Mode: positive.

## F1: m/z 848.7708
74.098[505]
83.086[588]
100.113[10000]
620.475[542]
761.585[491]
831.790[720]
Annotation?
Ion formula C53H102NO6+; adduct and structure open. Class: Glycerolipids. tR 9.7 min.
Peak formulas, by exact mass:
  m/z 83.086 C6H11+

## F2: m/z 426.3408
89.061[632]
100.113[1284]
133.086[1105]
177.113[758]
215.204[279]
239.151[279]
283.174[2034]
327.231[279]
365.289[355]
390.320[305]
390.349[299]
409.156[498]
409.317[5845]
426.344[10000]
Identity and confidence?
Ion formula C21H48NO7+; adduct and structure open. tR 0.9 min.
Peak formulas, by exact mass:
  m/z 426.344 C21H48NO7+ (precursor)
  m/z 409.317 C21H45O7+
  m/z 390.320 C21H44NO5+
  m/z 365.289 C19H41O6+
  m/z 177.113 C8H17O4+
  m/z 133.086 C6H13O3+

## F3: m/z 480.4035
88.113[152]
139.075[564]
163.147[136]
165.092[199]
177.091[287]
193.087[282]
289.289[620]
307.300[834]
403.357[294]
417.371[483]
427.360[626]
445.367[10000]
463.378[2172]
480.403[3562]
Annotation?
Ion formula probably C29H54NO4+. tR 5.0 min.
Peak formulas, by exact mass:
  m/z 480.403 C29H54NO4+ (precursor)
  m/z 463.378 C29H51O4+
  m/z 445.367 C29H49O3+
  m/z 427.360 C29H47O2+
  m/z 417.371 C28H49O2+
  m/z 307.300 C21H39O+
  m/z 289.289 C21H37+
  m/z 139.075 C8H11O2+

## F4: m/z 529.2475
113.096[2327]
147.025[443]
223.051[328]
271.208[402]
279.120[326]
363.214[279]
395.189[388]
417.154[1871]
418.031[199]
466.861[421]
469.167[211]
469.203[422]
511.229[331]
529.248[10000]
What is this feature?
Ion C32H34FN2O4+; neutral C32H33FN2O4, RDBE 17; structure open. tR 3.4 min.
Peak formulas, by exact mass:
  m/z 529.248 C32H34FN2O4+ (precursor)
  m/z 469.203 C30H28FNO3+•
  m/z 417.154 C29H20FNO+•
  m/z 363.214 C25H28FO+
  m/z 279.120 C19H16FO+
  m/z 147.025 C9H4FO+
  m/z 113.096 C7H13O+

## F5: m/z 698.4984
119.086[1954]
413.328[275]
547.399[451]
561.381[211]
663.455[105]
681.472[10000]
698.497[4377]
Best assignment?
Ion formula probably C42H68NO7+. tR 6.1 min.
Peak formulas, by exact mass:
  m/z 698.497 C42H68NO7+ (precursor)
  m/z 681.472 C42H65O7+
  m/z 547.399 C33H55O6+
  m/z 119.086 C9H11+

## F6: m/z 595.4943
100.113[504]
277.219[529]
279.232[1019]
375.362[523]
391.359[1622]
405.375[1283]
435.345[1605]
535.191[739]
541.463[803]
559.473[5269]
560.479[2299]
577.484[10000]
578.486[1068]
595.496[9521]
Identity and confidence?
Ion formula C36H67O6+; adduct and structure open. tR 2.3 min.
Peak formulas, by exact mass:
  m/z 595.496 C36H67O6+ (precursor)
  m/z 577.484 C36H65O5+
  m/z 559.473 C36H63O4+
  m/z 541.463 C36H61O3+
  m/z 435.345 C27H47O4+
  m/z 405.375 C27H49O2+
  m/z 391.359 C26H47O2+
  m/z 375.362 C26H47O+
  m/z 279.232 C18H31O2+

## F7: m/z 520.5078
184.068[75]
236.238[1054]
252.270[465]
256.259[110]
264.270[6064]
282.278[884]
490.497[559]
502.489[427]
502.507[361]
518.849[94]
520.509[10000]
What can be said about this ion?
Ion formula C34H66NO2+; adduct and structure open. Class: Sphingolipids. tR 6.8 min.
Peak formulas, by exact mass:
  m/z 520.509 C34H66NO2+ (precursor)
  m/z 490.497 C33H64NO+
  m/z 282.278 C18H36NO+
  m/z 264.270 C18H34N+
  m/z 252.270 C17H34N+
  m/z 236.238 C16H30N+

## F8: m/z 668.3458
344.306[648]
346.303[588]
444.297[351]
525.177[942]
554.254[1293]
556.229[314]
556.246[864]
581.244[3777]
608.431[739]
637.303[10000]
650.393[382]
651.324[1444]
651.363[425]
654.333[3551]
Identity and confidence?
Formula only (level 4): C36H42FN9O3, [M+H]+. tR 2.7 min.
Peak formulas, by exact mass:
  m/z 654.333 C35H41FN9O3+
  m/z 651.324 C36H40FN8O3+
  m/z 637.303 C35H38FN8O3+
  m/z 581.244 C31H30FN8O3+
  m/z 556.246 C30H31FN7O3+
  m/z 525.177 C27H22FN8O3+

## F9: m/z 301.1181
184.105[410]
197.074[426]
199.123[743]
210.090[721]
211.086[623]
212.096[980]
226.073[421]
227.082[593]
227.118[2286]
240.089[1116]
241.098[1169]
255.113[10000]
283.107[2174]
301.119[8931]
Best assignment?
C16H17N2O4+; most likely C16H16N2O4 as [M+H]+. No structure assigned. tR 0.3 min.
Peak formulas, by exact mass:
  m/z 301.119 C16H17N2O4+ (precursor)
  m/z 283.107 C16H15N2O3+
  m/z 255.113 C15H15N2O2+
  m/z 241.098 C14H13N2O2+
  m/z 240.089 C14H12N2O2+•
  m/z 227.118 C14H15N2O+
  m/z 227.082 C13H11N2O2+
  m/z 211.086 C13H11N2O+
  m/z 199.123 C13H15N2+

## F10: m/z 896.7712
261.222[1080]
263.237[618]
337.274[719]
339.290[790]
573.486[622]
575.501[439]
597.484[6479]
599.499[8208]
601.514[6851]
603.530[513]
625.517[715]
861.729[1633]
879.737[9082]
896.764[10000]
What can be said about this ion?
Level 4: C57H102NO6+. tR 10.0 min.
Peak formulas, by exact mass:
  m/z 896.764 C57H102NO6+ (precursor)
  m/z 625.517 C41H69O4+
  m/z 575.501 C37H67O4+
  m/z 573.486 C37H65O4+
  m/z 339.290 C21H39O3+
  m/z 337.274 C21H37O3+
  m/z 263.237 C18H31O+
  m/z 261.222 C18H29O+

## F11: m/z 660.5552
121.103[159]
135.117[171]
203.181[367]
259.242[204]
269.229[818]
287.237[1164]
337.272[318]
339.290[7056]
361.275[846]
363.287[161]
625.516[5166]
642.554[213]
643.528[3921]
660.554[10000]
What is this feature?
C41H74NO5+; most likely C41H70O5 as [M+NH4]+. No structure assigned. Class: Glycerolipids. tR 7.6 min.
Peak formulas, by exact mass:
  m/z 660.554 C41H74NO5+ (precursor)
  m/z 643.528 C41H71O5+
  m/z 361.275 C23H37O3+
  m/z 339.290 C21H39O3+
  m/z 287.237 C20H31O+
  m/z 203.181 C15H23+

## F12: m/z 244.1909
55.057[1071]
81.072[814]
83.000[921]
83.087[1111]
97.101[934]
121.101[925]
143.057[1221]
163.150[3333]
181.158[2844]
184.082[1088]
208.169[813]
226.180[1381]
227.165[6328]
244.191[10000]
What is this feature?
Ion formula C13H26NO3+; adduct and structure open. tR 3.2 min.
Peak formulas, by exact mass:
  m/z 244.191 C13H26NO3+ (precursor)
  m/z 227.165 C13H23O3+
  m/z 226.180 C13H24NO2+
  m/z 208.169 C13H22NO+
  m/z 181.158 C12H21O+
  m/z 121.101 C9H13+
  m/z 97.101 C7H13+
Candidates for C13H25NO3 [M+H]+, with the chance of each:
  13-amino-13-oxotridecanoic acid, NC(=O)CCCCCCCCCCCC(=O)O (in silico), p=11%
  other, p=89%

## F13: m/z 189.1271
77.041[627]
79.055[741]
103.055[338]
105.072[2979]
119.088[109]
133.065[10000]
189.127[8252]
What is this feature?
Ion formula C13H17O+; adduct and structure open. tR 1.5 min.
Peak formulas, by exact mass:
  m/z 189.127 C13H17O+ (precursor)
  m/z 133.065 C9H9O+
  m/z 79.055 C6H7+
Candidates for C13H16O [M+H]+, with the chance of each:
  1-(4-ethylphenyl)-3-methylbut-2-en-1-one, CCc1ccc(C(=O)C=C(C)C)cc1, p=12%
  other, p=88%

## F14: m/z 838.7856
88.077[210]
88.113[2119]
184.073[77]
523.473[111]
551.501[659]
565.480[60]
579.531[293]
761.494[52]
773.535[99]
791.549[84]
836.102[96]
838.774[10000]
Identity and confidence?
Ion formula C52H104NO6+; adduct and structure open. Class: Glycerolipids. tR 10.0 min.
Peak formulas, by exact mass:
  m/z 551.501 C35H67O4+
  m/z 523.473 C33H63O4+

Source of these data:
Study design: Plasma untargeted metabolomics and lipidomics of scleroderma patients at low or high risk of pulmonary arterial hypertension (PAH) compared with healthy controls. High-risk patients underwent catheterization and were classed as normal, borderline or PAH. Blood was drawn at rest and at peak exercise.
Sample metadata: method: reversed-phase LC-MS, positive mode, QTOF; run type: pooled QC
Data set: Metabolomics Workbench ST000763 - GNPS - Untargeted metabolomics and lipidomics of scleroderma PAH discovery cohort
